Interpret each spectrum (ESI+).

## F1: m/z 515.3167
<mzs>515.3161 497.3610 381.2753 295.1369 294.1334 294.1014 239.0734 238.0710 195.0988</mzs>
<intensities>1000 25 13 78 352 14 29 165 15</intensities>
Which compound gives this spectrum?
No annotation. tR 7.7 min.

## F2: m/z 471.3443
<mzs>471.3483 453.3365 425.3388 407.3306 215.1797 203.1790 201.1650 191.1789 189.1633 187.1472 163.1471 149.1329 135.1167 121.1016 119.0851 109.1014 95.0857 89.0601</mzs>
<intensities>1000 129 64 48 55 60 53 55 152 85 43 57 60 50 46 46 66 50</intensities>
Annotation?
Ion C30H47O4+, likely [M+H]+ of C30H46O4; structure open. tR 7.8 min.
Peak formulas, by exact mass: 95.0857 = C7H11+ | 109.1014 = C8H13+ | 119.0851 = C9H11+ | 121.1016 = C9H13+ | 135.1167 = C10H15+ | 149.1329 = C11H17+ | 163.1471 = C12H19+ | 187.1472 = C14H19+ | 189.1633 = C14H21+ | 191.1789 = C14H23+ | 203.1790 = C15H23+ | 215.1797 = C16H23+ | 407.3306 = C29H43O+ loss of CH2O2 + H2O | 453.3365 = C30H45O3+ loss of H2O | 471.3483 = precursor
Structure candidates for C30H46O4 [M+H]+, most likely first: Gypsogenin, CC1(C)CCC2(C(=O)O)CCC3(C)C(=CCC4C5(C)CCC(O)C(C)(C=O)C5CCC43C)C2C1 (0.19) | CC1CCC2(C(=O)O)CCC3(C=O)C(=CCC4C5(C)CCC(O)C(C)(C)C5CCC43C)C2C1C (0.09) | Zizyberanalic acid, C=C(C)C1CCC2(C(=O)O)CCC3(C)C(CCC4C5(C)C(C=O)C(O)C(C)(C)C5CCC43C)C12 (0.09) | Lantic acid, CC1CCC2(C(=O)O)CCC3(C)C(=CCC4C56CCC(O)(OC5)C(C)(C)C6CCC43C)C2C1C (0.07) | Lantanolic acid, CC1(C)CCC2(C(=O)O)CCC3(C)C(=CCC4C56CCC(O)(OC5)C(C)(C)C6CCC43C)C2C1 (0.03) | not listed (0.53)

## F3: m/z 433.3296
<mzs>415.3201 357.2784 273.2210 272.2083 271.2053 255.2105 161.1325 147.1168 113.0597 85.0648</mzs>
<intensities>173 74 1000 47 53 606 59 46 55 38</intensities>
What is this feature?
Ion C27H45O4+, likely [M+H]+ of C27H44O4; structure open. tR 7.8 min.
Peak formulas, by exact mass: 113.0597 = C6H9O2+ | 147.1168 = C11H15+ | 161.1325 = C12H17+ | 255.2105 = C19H27+ loss of C8H18O4 | 271.2053 = C19H27O+ loss of C8H18O3 | 273.2210 = C19H29O+ loss of C8H16O3 | 357.2784 = C24H37O2+ loss of C3H8O2 | 415.3201 = C27H43O3+ loss of H2O

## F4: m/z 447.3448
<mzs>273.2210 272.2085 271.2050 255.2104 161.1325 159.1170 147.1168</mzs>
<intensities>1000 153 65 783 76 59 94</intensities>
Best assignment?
Ion C28H47O4+, likely [M+H]+ of C28H46O4; structure open. tR 7.8 min.
Peak formulas, by exact mass: 147.1168 = C11H15+ | 159.1170 = C12H15+ | 161.1325 = C12H17+ | 255.2104 = C19H27+ loss of C9H20O4 | 271.2050 = C19H27O+ loss of C9H20O3 | 273.2210 = C19H29O+ loss of C9H18O3
Structure candidates for C28H46O4 [M+H]+, most likely first: CC1C2C(CC3C4CCC5CC(O)CCC5(C)C4CCC32C)OC12CCC(C)(CO)CO2 (in silico) (0.14) | COC1CCC2(C)C(CCC3C2CCC2(C)C3CC3OC4(OCC(C)CC4O)C(C)C32)C1 (0.07) | COCC1C2C(CC3C4CC(O)C5CCCCC5(C)C4CCC32C)OC12CCC(C)CO2 (0.05) | COCC1C2C(CC3C4CCC5(O)CCCCC5(C)C4CCC32C)OC12CCC(C)CO2 (0.03) | not listed (0.71)

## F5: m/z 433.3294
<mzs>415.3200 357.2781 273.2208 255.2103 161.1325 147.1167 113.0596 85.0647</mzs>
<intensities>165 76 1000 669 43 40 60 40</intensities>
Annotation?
Ion formula C27H45O4+; adduct and structure open. tR 7.7 min.
Peak formulas, by exact mass: 113.0596 = C6H9O2+ | 147.1167 = C11H15+ | 161.1325 = C12H17+ | 255.2103 = C19H27+ loss of C8H18O4 | 273.2208 = C19H29O+ loss of C8H16O3 | 357.2781 = C24H37O2+ loss of C3H8O2 | 415.3200 = C27H43O3+ loss of H2O

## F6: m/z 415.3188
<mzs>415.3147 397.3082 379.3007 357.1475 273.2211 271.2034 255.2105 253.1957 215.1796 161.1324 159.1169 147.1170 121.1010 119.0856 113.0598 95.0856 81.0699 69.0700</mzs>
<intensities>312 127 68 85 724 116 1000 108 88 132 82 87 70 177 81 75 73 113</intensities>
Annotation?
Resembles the [M+H]+ spectrum of Tigogenin (CC1CCC2(OC1)OC1CC3C4CCC5CC(O)CCC5(C)C4CCC3(C)C1C2C, m/z 417.3363); the precursor differs by -H2. Ion C27H43O3+, neutral C27H42O3. The scaffold is a hypothesis. Possibly an in-source product of F3. tR 7.8 min.
Peak formulas, by exact mass: 69.0700 = C5H9+ | 81.0699 = C6H9+ | 95.0856 = C7H11+ | 119.0856 = C9H11+ | 121.1010 = C9H13+ | 147.1170 = C11H15+ | 159.1169 = C12H15+ | 161.1324 = C12H17+ | 253.1957 = C19H25+ loss of C8H18O3 | 255.2105 = C19H27+ loss of C8H16O3 | 273.2211 = C19H29O+ loss of C8H14O2

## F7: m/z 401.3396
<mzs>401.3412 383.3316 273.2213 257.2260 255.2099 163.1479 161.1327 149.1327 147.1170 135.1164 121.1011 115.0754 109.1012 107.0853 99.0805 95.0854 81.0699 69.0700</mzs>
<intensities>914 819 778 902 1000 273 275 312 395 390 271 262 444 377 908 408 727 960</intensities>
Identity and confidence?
Ion formula C27H45O2+; adduct and structure open. tR 7.8 min.
Peak formulas, by exact mass: 69.0700 = C5H9+ | 81.0699 = C6H9+ | 95.0854 = C7H11+ | 99.0805 = C6H11O+ | 107.0853 = C8H11+ | 109.1012 = C8H13+ | 115.0754 = C6H11O2+ | 121.1011 = C9H13+ | 135.1164 = C10H15+ | 147.1170 = C11H15+ | 149.1327 = C11H17+ | 161.1327 = C12H17+ | 163.1479 = C12H19+ | 255.2099 = C19H27+ loss of C8H18O2 | 257.2260 = C19H29+ loss of C8H16O2 | 273.2213 = C19H29O+ loss of C8H16O | 383.3316 = C27H43O+ loss of H2O | 401.3412 = precursor

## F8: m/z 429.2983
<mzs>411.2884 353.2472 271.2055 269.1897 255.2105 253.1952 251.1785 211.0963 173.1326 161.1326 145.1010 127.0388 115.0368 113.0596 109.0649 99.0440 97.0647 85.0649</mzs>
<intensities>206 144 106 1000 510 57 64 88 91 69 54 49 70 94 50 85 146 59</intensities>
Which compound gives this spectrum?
Ion formula C27H41O4+; adduct and structure open. tR 7.7 min.
Peak formulas, by exact mass: 85.0649 = C5H9O+ | 97.0647 = C6H9O+ | 99.0440 = C5H7O2+ | 109.0649 = C7H9O+ | 113.0596 = C6H9O2+ | 127.0388 = C6H7O3+ | 145.1010 = C11H13+ | 161.1326 = C12H17+ | 173.1326 = C13H17+ | 211.0963 = C11H15O4+ | 251.1785 = C19H23+ loss of C8H18O4 | 253.1952 = C19H25+ loss of C8H16O4 | 255.2105 = C19H27+ loss of C8H14O4 | 269.1897 = C19H25O+ loss of C8H16O3 | 271.2055 = C19H27O+ loss of C8H14O3 | 353.2472 = C24H33O2+ loss of C3H8O2 | 411.2884 = C27H39O3+ loss of H2O

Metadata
Sample origin: Ovis aries
MS platform: Q Exactive
Study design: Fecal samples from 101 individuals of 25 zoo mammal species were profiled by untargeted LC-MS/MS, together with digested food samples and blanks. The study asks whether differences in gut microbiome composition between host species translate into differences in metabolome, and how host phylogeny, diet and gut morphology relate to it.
Method: LC-MS/MS, Q Exactive, DDA
Material: feces
Extract: 50% methanol
Study: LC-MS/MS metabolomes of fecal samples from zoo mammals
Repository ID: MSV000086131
